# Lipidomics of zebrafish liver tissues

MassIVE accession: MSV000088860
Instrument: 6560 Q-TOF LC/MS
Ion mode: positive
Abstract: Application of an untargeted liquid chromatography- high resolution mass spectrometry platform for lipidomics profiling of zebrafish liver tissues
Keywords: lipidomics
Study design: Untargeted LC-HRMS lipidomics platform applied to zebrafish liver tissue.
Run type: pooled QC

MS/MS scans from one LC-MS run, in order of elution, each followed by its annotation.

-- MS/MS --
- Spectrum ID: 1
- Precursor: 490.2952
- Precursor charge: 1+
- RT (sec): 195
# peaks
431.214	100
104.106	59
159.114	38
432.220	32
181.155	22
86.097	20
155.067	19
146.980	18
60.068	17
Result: Lipid LPC 14:0 (C22H46NO7P, [M+Na]+); chains and positions are not fixed. Estimated probability 0.91.
Peak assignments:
  86.097 C5H12N+
  104.106 C5H14NO+
  155.067 C6H12NaO3+
  431.214 C19H37NaO7P+ (loss of C3H9N)

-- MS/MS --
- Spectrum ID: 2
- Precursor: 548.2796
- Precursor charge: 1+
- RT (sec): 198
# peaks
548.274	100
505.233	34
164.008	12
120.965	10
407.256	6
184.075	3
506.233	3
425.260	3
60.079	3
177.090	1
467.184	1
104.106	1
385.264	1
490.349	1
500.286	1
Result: Ion formula C27H44NNaO7P+; adduct and structure open. Class: Glycerophospholipids. Estimated probability 0.98.
Peak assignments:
  164.008 C2H8NNaO4P+
  177.090 C11H13O2+
  184.075 C12H10NO+
  505.233 C25H39NaO7P+ (loss of C2H5N)
  548.274 C27H44NNaO7P+ precursor

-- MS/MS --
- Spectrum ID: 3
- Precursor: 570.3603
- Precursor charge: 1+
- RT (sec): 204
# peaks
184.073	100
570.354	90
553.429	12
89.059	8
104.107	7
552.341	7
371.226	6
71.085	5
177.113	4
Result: Fragments are those of a lysophosphatidylcholine. Mass fits LPC 22:5, C30H52NO7P, as [M+H]+. Double-bond position and branching are not determined.
Peak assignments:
  71.085 C5H11+
  104.107 C5H14NO+
  184.073 C5H15NO4P+
  552.341 C30H51NO6P+ (loss of H2O)
  570.354 C30H53NO7P+ precursor

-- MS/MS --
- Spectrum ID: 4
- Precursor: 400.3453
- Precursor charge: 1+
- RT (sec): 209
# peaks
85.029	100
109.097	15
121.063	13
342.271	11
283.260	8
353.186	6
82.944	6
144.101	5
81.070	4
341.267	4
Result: acylcarnitine; CAR 16:0; C23H45NO4; [M+H]+. The spectrum gives chain length, not branching or attachment site.
Peak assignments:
  81.070 C6H9+
  85.029 C4H5O2+
  144.101 C7H14NO2+

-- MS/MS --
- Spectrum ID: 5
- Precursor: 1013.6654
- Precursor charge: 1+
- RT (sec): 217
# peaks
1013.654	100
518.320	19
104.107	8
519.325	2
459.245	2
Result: Ion formula C48H100N2NaO14P2+; adduct and structure open. Class: Glycerophospholipids. Estimated probability 0.99.
Peak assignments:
  104.107 C5H14NO+
  1013.654 C48H100N2NaO14P2+ precursor

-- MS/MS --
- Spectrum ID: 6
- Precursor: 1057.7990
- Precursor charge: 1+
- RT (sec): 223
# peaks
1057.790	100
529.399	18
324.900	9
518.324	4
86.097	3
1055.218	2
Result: No annotation.

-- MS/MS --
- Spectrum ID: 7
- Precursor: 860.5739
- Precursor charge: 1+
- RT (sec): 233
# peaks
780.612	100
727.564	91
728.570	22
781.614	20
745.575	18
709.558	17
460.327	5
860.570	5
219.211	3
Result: Not annotated.

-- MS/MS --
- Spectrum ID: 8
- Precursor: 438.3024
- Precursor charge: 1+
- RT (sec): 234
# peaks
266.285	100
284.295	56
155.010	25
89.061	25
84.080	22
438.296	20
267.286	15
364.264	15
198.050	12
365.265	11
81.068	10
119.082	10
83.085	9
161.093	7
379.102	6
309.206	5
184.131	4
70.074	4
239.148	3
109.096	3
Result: Likely formula C21H44NO6P ([M+H]+, ion C21H45NO6P+). Class: Glycerophospholipids. Estimated probability 0.92.
Peak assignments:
  83.085 C6H11+
  84.080 C5H10N+
  155.010 C3H8O5P+
  266.285 C18H36N+
  284.295 C18H38NO+
  438.296 C21H45NO6P+ precursor

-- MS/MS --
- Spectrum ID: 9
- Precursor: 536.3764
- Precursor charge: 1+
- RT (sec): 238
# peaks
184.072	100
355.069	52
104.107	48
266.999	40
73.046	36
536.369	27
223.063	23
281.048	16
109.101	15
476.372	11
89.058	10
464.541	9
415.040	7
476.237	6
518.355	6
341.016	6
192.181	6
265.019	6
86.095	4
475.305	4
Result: Level 3: LPC 19:1 | C27H54NO7P | [M+H]+.
Peak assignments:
  104.107 C5H14NO+
  109.101 C8H13+
  184.072 C5H15NO4P+
  536.369 C27H55NO7P+ precursor

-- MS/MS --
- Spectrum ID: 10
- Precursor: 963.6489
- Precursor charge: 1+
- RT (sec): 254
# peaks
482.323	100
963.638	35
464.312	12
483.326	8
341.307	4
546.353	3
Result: Ion formula C46H97N2O14P2+; adduct and structure open. Class: Glycerophospholipids. Estimated probability 0.95.
Peak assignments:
  464.312 C23H47NO6P+
  963.638 C46H97N2O14P2+ precursor

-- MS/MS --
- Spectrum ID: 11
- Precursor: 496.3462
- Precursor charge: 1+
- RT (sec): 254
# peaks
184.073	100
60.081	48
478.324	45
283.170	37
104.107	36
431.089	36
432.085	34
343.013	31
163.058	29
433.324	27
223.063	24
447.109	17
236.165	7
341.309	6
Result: Lipid: LPC 16:0 (C24H50NO7P, [M+H]+).
Peak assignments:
  60.081 C3H10N+
  104.107 C5H14NO+
  184.073 C5H15NO4P+
  236.165 C14H22NO2+

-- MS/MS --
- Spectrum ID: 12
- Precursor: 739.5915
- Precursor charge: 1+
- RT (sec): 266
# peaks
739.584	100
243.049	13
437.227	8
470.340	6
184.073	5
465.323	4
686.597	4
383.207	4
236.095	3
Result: Unknown.

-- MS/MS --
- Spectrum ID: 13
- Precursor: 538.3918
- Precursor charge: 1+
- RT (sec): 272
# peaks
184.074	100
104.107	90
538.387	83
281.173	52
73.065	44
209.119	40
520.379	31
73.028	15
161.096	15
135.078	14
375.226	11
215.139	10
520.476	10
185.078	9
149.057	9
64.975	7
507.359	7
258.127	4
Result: Fragments are those of a lysophosphatidylcholine. Mass fits LPC 19:0, C27H56NO7P, as [M+H]+. Branching and the place of the chain on the backbone are not determined.
Peak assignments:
  73.028 C3H5O2+
  73.065 C4H9O+
  104.107 C5H14NO+
  161.096 C11H13O+
  184.074 C5H15NO4P+
  281.173 C16H25O4+
  520.379 C27H55NO6P+ (loss of H2O)
  538.387 C27H57NO7P+ precursor

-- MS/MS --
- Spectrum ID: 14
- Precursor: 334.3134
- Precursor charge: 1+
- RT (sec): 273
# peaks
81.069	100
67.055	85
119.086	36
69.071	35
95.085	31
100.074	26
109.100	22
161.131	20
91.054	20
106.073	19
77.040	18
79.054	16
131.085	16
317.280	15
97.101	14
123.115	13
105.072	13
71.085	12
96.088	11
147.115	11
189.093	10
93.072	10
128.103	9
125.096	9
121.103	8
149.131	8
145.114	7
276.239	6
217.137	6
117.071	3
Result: Ion formula C22H40NO+; adduct and structure open. Estimated probability 0.97.
Peak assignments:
  67.055 C5H7+
  69.071 C5H9+
  71.085 C5H11+
  77.040 C6H5+
  79.054 C6H7+
  81.069 C6H9+
  91.054 C7H7+
  95.085 C7H11+
  97.101 C7H13+
  109.100 C8H13+
  119.086 C9H11+
  125.096 C8H13O+
  131.085 C10H11+

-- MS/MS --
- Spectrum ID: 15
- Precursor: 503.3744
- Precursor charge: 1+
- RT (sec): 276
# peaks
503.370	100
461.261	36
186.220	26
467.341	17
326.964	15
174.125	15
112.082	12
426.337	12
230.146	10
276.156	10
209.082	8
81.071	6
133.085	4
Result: No annotation.

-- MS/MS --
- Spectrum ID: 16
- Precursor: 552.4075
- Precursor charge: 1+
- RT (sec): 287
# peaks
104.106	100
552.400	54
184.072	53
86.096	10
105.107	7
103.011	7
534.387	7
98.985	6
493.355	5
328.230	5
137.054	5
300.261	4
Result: lysophosphatidylcholine; LPC 20:0; C28H58NO7P; [M+H]+.
Peak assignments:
  86.096 C5H12N+
  98.985 H4O4P+
  104.106 C5H14NO+
  184.072 C9H12O4+•
  552.400 C28H59NO7P+ precursor

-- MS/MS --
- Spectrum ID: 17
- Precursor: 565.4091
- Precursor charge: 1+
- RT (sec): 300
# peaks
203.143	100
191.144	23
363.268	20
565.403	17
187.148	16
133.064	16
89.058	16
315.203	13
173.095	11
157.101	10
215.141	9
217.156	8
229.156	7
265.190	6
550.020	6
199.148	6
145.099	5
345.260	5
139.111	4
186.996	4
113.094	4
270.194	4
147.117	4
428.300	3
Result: [M+H]+ of C40H52O2: Canthaxanthin (Euglenanone), CC(C=CC=C(C)C=CC1=C(C)C(=O)CCC1(C)C)=CC=CC=C(C)C=CC=C(C)C=CC1=C(C)C(=O)CCC1(C)C, or an isomer much like it. Class: Prenol lipids. Estimated probability 0.93.
Chance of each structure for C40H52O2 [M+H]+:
  0.42 Canthaxanthin (Euglenanone), CC(C=CC=C(C)C=CC1=C(C)C(=O)CCC1(C)C)=CC=CC=C(C)C=CC=C(C)C=CC1=C(C)C(=O)CCC1(C)C
  0.11 CC(C=CC=C(C)C=CC1=C(C)CC(=O)CC1(C)C)=CC=CC=C(C)C=CC=C(C)C=CC1=C(C)CC(=O)CC1(C)C
  0.11 CC(=O)C1=C(C=CC(C)=CC=CC(C)=CC=CC=C(C)C=CC=C(C)C=CC2=C(C(C)=O)CCC2(C)C)C(C)(C)CC1
  0.09 CC(C=CC=C(C)C=CC1=CC(=O)C(C)CC1(C)C)=CC=CC=C(C)C=CC=C(C)C=CC1=C(C)C(=O)CCC1(C)C
  0.07 CC(C=CC=C(C)C=CC1=C(C)CCC(=O)C1(C)C)=CC=CC=C(C)C=CC=C(C)C=CC1=C(C)CCC(=O)C1(C)C
  0.20 something else
Peak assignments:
  139.111 C9H15O+
  157.101 C12H13+
  173.095 C12H13O+
  187.148 C14H19+
  199.148 C15H19+
  203.143 C14H19O+
  345.260 C26H33+
  363.268 C26H35O+
  565.403 C40H53O2+ precursor

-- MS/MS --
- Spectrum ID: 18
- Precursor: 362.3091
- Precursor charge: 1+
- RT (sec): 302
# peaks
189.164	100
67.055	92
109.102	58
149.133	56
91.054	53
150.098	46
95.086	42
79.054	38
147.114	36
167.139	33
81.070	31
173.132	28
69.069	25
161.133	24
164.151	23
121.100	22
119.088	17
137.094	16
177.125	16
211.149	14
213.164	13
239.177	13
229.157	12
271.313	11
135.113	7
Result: Ion formula C23H40NO2+; adduct and structure open. Estimated probability 0.99.
Peak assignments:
  67.055 C5H7+
  69.069 C5H9+
  79.054 C6H7+
  81.070 C6H9+
  91.054 C7H7+
  95.086 C7H11+
  109.102 C8H13+
  121.100 C9H13+
  149.133 C11H17+
  161.133 C12H17+
  173.132 C13H17+
  189.164 C14H21+
